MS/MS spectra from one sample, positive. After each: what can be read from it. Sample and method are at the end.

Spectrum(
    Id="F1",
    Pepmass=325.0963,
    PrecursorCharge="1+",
    ions=[(65.039,8,"C5H5+"),(68.050,10,"C4H6N+"),(92.050,28,"C6H6N+"),(108.045,64,"C6H6NO+"),(110.060,9,"C6H8NO+"),(142.061,55,"C5H8N3O2+"),(156.011,72,"C6H6NO2S+"),(170.092,18,"C7H12N3O2+"),(173.058,4),(204.007,3),(231.088,3),(297.065,12),(325.096,100,"C13H17N4O4S+ precursor")]
)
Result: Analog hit: sulfacytine | CCn1ccc(NS(=O)(=O)c2ccc(N)cc2)nc1=O | [M+H]+ | delta +30.0106 | +CH2O. So [M+H]+ of C13H16N4O4S. The formula is firmer than the structure. Elutes at 4.6 min.

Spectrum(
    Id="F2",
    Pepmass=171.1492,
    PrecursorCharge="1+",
    ions=[(55.055,17,"C4H7+"),(72.045,100,"C3H6NO+ loss of C6H13N"),(83.086,29,"C6H11+ loss of C3H8N2O"),(89.071,78,"C3H9N2O+ loss of C6H10"),(97.008,5),(120.023,7),(129.952,5),(171.149,96,"C9H19N2O+ precursor")]
)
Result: C9H19N2O+; most likely C9H18N2O as [M+H]+. No structure assigned. Confidence 0.93. Elutes at 4.5 min.
Candidates for C9H18N2O [M+H]+, with the chance of each: 0.28 3-Cyclohexyl-1,1-dimethylurea, CN(C)C(=O)NC1CCCCC1 | 0.72 not listed

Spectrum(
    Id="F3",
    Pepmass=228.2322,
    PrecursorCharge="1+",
    ions=[(55.055,24,"C4H7+"),(55.935,8),(57.071,14,"C4H9+"),(60.045,29,"C2H6NO+"),(67.055,35,"C5H7+"),(69.071,16,"C5H9+"),(81.070,36,"C6H9+"),(83.086,25,"C6H11+"),(93.070,8,"C7H9+"),(95.086,70,"C7H11+"),(97.102,13,"C7H13+"),(109.101,36,"C8H13+"),(111.081,5,"C7H11O+"),(119.086,7),(128.951,7),(133.101,9),(163.940,12),(175.148,31),(186.956,9),(193.159,18),(211.169,7),(228.232,100,"C14H30NO+ precursor")]
)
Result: C14H30NO+; most likely C14H29NO as [M+H]+. No structure assigned. Confidence 0.96. Elutes at 5.3 min.
Candidates for C14H29NO [M+H]+, with the chance of each: 0.27 2-aminotetradec-3-en-1-ol, CCCCCCCCCCC=CC(N)CO | 0.73 not listed

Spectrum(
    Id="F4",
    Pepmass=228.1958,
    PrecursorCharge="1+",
    ions=[(55.055,16,"C4H7+"),(55.935,23),(57.071,37,"C4H9+"),(60.045,100,"C2H6NO+"),(67.055,31,"C5H7+"),(69.071,15,"C5H9+"),(71.086,16,"C5H11+"),(81.070,31,"C6H9+"),(83.086,21,"C6H11+"),(90.948,10),(95.086,62,"C7H11+"),(97.102,13,"C7H13+"),(105.935,10),(109.102,30,"C8H13+"),(128.951,22),(146.962,11),(163.940,38),(175.148,27,"C13H19+ loss of 2 H2O + NH3"),(181.951,15),(186.956,29),(193.159,15,"C13H21O+ loss of H2O + NH3"),(228.195,10,"C13H26NO2+ precursor")]
)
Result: The ion is C13H26NO2+. Confidence 0.96. Elutes at 5.2 min.

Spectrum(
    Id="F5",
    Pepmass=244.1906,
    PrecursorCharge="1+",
    ions=[(55.055,14,"C4H7+"),(57.071,4,"C4H9+"),(69.071,10,"C5H9+"),(72.045,8,"C3H6NO+"),(81.070,13,"C6H9+"),(83.086,18,"C6H11+"),(93.070,9,"C7H9+"),(95.086,12,"C7H11+"),(97.102,8,"C7H13+"),(107.086,11,"C8H11+"),(121.101,5,"C9H13+"),(163.148,15,"C12H19+ loss of CH7NO3"),(180.175,18,"C12H22N+ loss of CH2O2 + H2O"),(181.159,4,"C12H21O+ loss of CH5NO2"),(226.180,100,"C13H24NO2+ loss of H2O"),(226.217,12)]
)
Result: C13H26NO3+; most likely C13H25NO3 as [M+H]+. No structure assigned. Class: Fatty Acyls. Confidence 0.97. Elutes at 5.1 min.
Candidates for C13H25NO3 [M+H]+, with the chance of each: 0.21 13-amino-13-oxotridecanoic acid, NC(=O)CCCCCCCCCCCC(=O)O (in silico) | 0.79 not listed

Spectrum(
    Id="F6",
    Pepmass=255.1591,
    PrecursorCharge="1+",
    ions=[(55.055,7,"C4H7+"),(71.086,7,"C5H11+"),(81.071,12,"C6H9+"),(93.071,7,"C7H9+"),(95.086,11,"C7H11+"),(107.086,8,"C8H11+"),(111.081,8,"C7H11O+"),(121.101,8,"C9H13+"),(135.080,24,"C9H11O+"),(181.086,13,"C10H13O3+ loss of C4H10O"),(191.143,8,"C13H19O+ loss of CH2O2 + H2O"),(195.138,21,"C12H19O2+ loss of C2H4O2"),(209.154,13,"C13H21O2+ loss of CH2O2"),(219.138,7,"C14H19O2+ loss of 2 H2O"),(237.148,100,"C14H21O3+ loss of H2O"),(237.185,4)]
)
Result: Level 3: related to the [M+H-H2O]+ ion of 2-(7-hydroxy-6-methyloctyl)-2H-furan-5-one, CC(O)C(C)CCCCCC1C=CC(=O)O1, with +CH2O2 (+46.0055 Da). That gives C14H23O4+. The formula is firmer than the structure. Elutes at 5.2 min.

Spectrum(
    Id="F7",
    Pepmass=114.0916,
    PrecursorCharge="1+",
    ions=[(55.018,1,"C3H3O+ loss of C3H9N"),(67.055,1,"C5H7+ loss of CH5NO"),(68.050,8,"C4H6N+ loss of C2H6O"),(69.034,1,"C4H5O+ loss of C2H7N"),(69.071,7,"C5H9+ loss of CH3NO"),(72.081,1,"C4H10N+ loss of C2H2O"),(72.938,5),(79.055,9,"C6H7+ loss of H2O + NH3"),(86.060,2,"C4H8NO+ loss of C2H4"),(86.072,1),(86.097,1,"C5H12N+ loss of CO"),(90.948,2),(91.001,4),(96.081,8,"C6H10N+ loss of H2O"),(97.065,2,"C6H9O+ loss of NH3"),(100.006,1),(114.092,100,"C6H12NO+ precursor")]
)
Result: The ion is C6H12NO+. Confidence 1.00. Elutes at 4.7 min.

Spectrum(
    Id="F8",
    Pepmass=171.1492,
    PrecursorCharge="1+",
    ions=[(55.055,21,"C4H7+"),(69.070,4,"C5H9+"),(72.045,91,"C3H6NO+ loss of C6H13N"),(78.998,4),(83.086,24,"C6H11+ loss of C3H8N2O"),(88.953,34),(89.071,83,"C3H9N2O+ loss of C6H10"),(97.008,19),(106.964,4),(120.024,13),(128.951,11),(129.952,13),(130.008,17),(147.963,8),(148.018,10),(171.149,100,"C9H19N2O+ precursor")]
)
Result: C9H19N2O+; most likely C9H18N2O as [M+H]+. No structure assigned. Confidence 0.92. Elutes at 4.8 min.
Candidates for C9H18N2O [M+H]+, with the chance of each: 0.28 3-Cyclohexyl-1,1-dimethylurea, CN(C)C(=O)NC1CCCCC1 | 0.72 not listed

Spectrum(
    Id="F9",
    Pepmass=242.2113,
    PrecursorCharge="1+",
    ions=[(57.071,21,"C4H9+"),(60.045,17,"C2H6NO+"),(67.055,7,"C5H7+"),(69.070,7,"C5H9+"),(71.050,6,"C4H7O+"),(71.086,7,"C5H11+"),(71.892,5),(74.061,34,"C3H8NO+"),(81.070,7,"C6H9+"),(95.086,8,"C7H11+"),(183.174,7,"C12H23O+ loss of C2H5NO"),(214.216,100,"C13H28NO+ loss of CO"),(242.211,84,"C14H28NO2+ precursor")]
)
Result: The ion is C14H28NO2+. Confidence 0.97. Elutes at 4.8 min.

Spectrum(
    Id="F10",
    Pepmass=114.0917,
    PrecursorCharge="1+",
    ions=[(55.055,1,"C4H7+ loss of C2H5NO"),(67.055,1,"C5H7+ loss of CH5NO"),(68.050,7,"C4H6N+ loss of C2H6O"),(69.071,8,"C5H9+ loss of CH3NO"),(71.086,1,"C5H11+ loss of HNCO"),(72.081,1,"C4H10N+ loss of C2H2O"),(72.938,5),(79.055,10,"C6H7+ loss of H2O + NH3"),(86.061,2,"C4H8NO+ loss of C2H4"),(86.072,1),(86.097,1,"C5H12N+ loss of CO"),(90.948,2),(91.001,4),(96.081,7,"C6H10N+ loss of H2O"),(97.065,3,"C6H9O+ loss of NH3"),(100.006,2),(114.092,100,"C6H12NO+ precursor")]
)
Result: The ion is C6H12NO+. May be an in-source fragment. Confidence 1.00. Elutes at 5.2 min.

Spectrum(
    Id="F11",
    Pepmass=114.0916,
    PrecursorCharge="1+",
    ions=[(55.055,1,"C4H7+ loss of C2H5NO"),(67.055,1,"C5H7+ loss of CH5NO"),(68.050,6,"C4H6N+ loss of C2H6O"),(69.034,1,"C4H5O+ loss of C2H7N"),(69.070,8,"C5H9+ loss of CH3NO"),(71.086,1,"C5H11+ loss of HNCO"),(72.081,1,"C4H10N+ loss of C2H2O"),(72.938,5),(79.055,11,"C6H7+ loss of H2O + NH3"),(86.060,2,"C4H8NO+ loss of C2H4"),(86.072,1),(86.097,1,"C5H12N+ loss of CO"),(90.948,2),(91.001,3),(96.045,1),(96.081,7,"C6H10N+ loss of H2O"),(97.065,2,"C6H9O+ loss of NH3"),(100.007,2),(114.092,100,"C6H12NO+ precursor")]
)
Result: The ion is C6H12NO+. Confidence 1.00. Elutes at 4.9 min.

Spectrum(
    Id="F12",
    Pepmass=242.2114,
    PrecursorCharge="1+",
    ions=[(55.055,6,"C4H7+"),(56.050,5,"C3H6N+"),(57.071,29,"C4H9+"),(60.045,14,"C2H6NO+"),(67.055,6,"C5H7+"),(69.070,6,"C5H9+"),(71.086,16,"C5H11+"),(74.061,51,"C3H8NO+"),(81.071,5,"C6H9+"),(85.102,5,"C6H13+"),(95.086,15,"C7H11+"),(113.096,4,"C7H13O+"),(177.956,4),(183.175,8,"C12H23O+ loss of C2H5NO"),(200.237,7),(200.992,5),(207.138,5),(214.216,100,"C13H28NO+ loss of CO"),(219.003,5),(242.211,98,"C14H28NO2+ precursor")]
)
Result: The ion is C14H28NO2+. Confidence 0.99. Elutes at 4.1 min.

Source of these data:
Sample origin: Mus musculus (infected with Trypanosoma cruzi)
Mass spectrometer: Q Exactive
Study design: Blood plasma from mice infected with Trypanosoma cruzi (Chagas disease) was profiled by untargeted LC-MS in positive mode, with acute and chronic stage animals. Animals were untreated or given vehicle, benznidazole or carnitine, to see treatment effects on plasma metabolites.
Run details: material: blood plasma; health: acute Chagas disease; treatment: benznidazole; extract: methanol (100%); latitude and longitude as deposited: 35.19 N, 97.44 W; method: polar C18, positive mode, Q Exactive
Title: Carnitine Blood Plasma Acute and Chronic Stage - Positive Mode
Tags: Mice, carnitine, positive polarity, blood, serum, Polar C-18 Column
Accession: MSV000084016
